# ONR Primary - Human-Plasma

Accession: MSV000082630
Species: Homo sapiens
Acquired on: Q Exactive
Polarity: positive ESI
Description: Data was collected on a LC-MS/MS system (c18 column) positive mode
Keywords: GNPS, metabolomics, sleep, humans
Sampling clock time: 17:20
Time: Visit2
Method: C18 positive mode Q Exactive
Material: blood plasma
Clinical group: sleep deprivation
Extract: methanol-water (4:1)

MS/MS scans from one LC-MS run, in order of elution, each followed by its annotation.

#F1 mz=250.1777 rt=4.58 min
57.0339/11.5(C3H5O+) 115.9545/2.8 117.0545/85.4 135.0803/3.0 180.8359/2.7 191.1049/2.6 250.1776/100.0(C13H25NNaO2+ (precursor))
Call: Composition C13H25NNaO2+; not identified further. Another ion of the same compound would help confirm this.

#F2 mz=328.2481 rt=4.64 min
60.0811/6.5(C3H10N+) 83.0855/4.5(C6H11+) 85.0285/100.0(C4H5O2+) 165.0910/16.0(C10H13O2+) 203.1066/19.5 328.2480/50.0(C18H34NO4+ (precursor))
Call: Composition C18H34NO4+; not identified further.

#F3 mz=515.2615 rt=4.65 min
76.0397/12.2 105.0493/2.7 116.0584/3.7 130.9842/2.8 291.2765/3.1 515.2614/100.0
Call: Unknown.

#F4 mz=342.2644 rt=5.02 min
60.0812/13.0(C3H10N+) 85.0285/100.0(C4H5O2+) 283.1882/3.4 342.2645/41.4(C19H36NO4+ (precursor))
Call: Composition C19H36NO4+; not identified further. Likely class: Fatty Acyls.

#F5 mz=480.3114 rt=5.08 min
105.0700/3.3 107.0856/3.2 110.0601/50.5(C6H8NO+) 119.0854/6.5(C9H11+) 133.1016/5.7(C10H13+) 145.1010/20.2(C11H13+) 147.1168/68.2(C11H15+) 148.1201/5.5 159.1172/10.0(C12H15+) 161.1324/11.4(C12H17+) 165.1273/9.9(C11H17O+) 185.1331/3.0 197.1323/4.9(C15H17+) 199.1480/12.2(C15H19+) 211.1480/10.7(C16H19+) 213.1642/8.0(C16H21+) 307.2417/17.6(C23H31+) 325.2525/100.0(C23H33O+) 326.2544/10.8 335.2369/18.4(C24H31O+) 353.2473/22.1(C24H33O2+) 371.2584/43.4(C24H35O3+) 480.3148/16.0(C30H42NO4+ (precursor))
Call: Ion formula probably C30H42NO4+.

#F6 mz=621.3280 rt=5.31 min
87.0153/6.6 147.1168/9.4(C11H15+) 157.1012/34.2(C12H13+) 159.1171/10.0(C12H15+) 171.1168/10.5(C13H15+) 253.1954/100.0(C19H25+) 271.2063/16.5(C19H27O+) 447.2397/7.5 569.8691/8.7
Call: Composition C33H49O11+; not identified further. Likely class: Steroids and steroid derivatives.

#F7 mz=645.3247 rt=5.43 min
80.9476/4.1 179.0672/7.1(C8H12NaO3+) 199.0209/5.0(C6H8NaO6+) 451.2829/14.4 469.2923/100.0(C27H42NaO5+) 470.2953/10.0
Call: Ion C33H50NaO11+, likely [M+Na]+ of C33H50O11; structure open. Likely class: Steroids and steroid derivatives.

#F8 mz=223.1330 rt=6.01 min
57.0703/2.5(C4H9+) 75.0263/2.0 79.9639/2.2 81.0702/2.2(C6H9+) 93.0697/4.0(C7H9+) 97.9922/1.7 121.0279/2.2(C7H5O2+) 123.0435/3.0(C7H7O2+) 135.0438/32.6(C8H7O2+ (C5H12O lost)) 153.0548/19.9(C8H9O3+ (C5H10 lost)) 155.9744/2.8 158.1608/2.1 159.9697/2.2 167.0705/32.3(C9H11O3+ (C4H8 lost)) 177.9556/3.3 191.1074/2.8(C12H15O2+ (CH4O lost)) 223.1328/100.0(C13H19O3+ (precursor))
Call: Composition C13H19O3+; not identified further.

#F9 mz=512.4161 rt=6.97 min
89.0598/100.0(C4H9O2+) 117.9145/6.0 133.0858/70.5(C6H13O3+) 177.1120/8.9(C8H17O4+) 189.0614/6.1 189.9897/6.2 265.2087/7.0 327.2008/11.3(C14H31O8+) 475.0637/6.6
Call: Ion C26H58NO8+, likely [M+NH4]+ of C26H54O8; structure open. Likely class: Organooxygen compounds.
Ranked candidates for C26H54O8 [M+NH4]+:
- Dodecylheptaglycol, CCCCCCCCCCCCOCCOCCOCCOCCOCCOCCOCCO (30%)
- CCCCCCCCCCC(C)OCCOCCOCCOCCOCCOCCOCCO (in silico) (5%)
- none of these (65%)

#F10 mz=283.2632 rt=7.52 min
55.0548/8.6(C4H7+) 56.0261/4.6 69.0702/14.0(C5H9+) 71.0857/8.8(C5H11+) 81.0700/29.0(C6H9+) 83.0861/19.8(C6H11+) 95.0857/36.6(C7H11+) 97.1013/11.7(C7H13+) 109.1012/30.6(C8H13+) 242.2480/8.4 283.2629/100.0(C18H35O2+ (precursor))
Call: Ion C18H35O2+, likely [M+H]+ of C18H34O2; structure open.

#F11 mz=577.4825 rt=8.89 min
55.0546/29.6(C4H7+) 57.0702/15.7(C4H9+) 67.0546/51.0(C5H7+) 69.0701/63.1(C5H9+) 71.0858/12.4(C5H11+) 79.0540/9.1(C6H7+) 81.0700/100.0(C6H9+) 83.0855/49.2(C6H11+) 93.0699/39.9(C7H9+) 95.0854/75.2(C7H11+) 97.0650/28.9(C6H9O+) 97.1014/67.0(C7H13+) 105.0696/7.6(C8H9+) 107.0856/10.1(C8H11+) 109.1012/39.8(C8H13+) 111.1167/13.8(C8H15+) 119.0855/15.0(C9H11+) 121.1012/72.7(C9H13+) 123.1165/15.3(C9H15+) 125.0959/9.9(C8H13O+) 133.1014/12.5(C10H13+) 139.1117/66.3(C9H15O+) 147.1166/8.9(C11H15+) 151.1114/8.4(C10H15O+) 185.1172/7.6(C10H17O3+) 189.1636/9.5(C14H21+) 203.1277/36.9(C10H19O4+) 279.2311/8.4(C18H31O2+) 353.3759/8.1 375.3588/12.9 577.4806/13.1(C36H65O5+ (precursor))
Call: Composition C36H65O5+; not identified further.
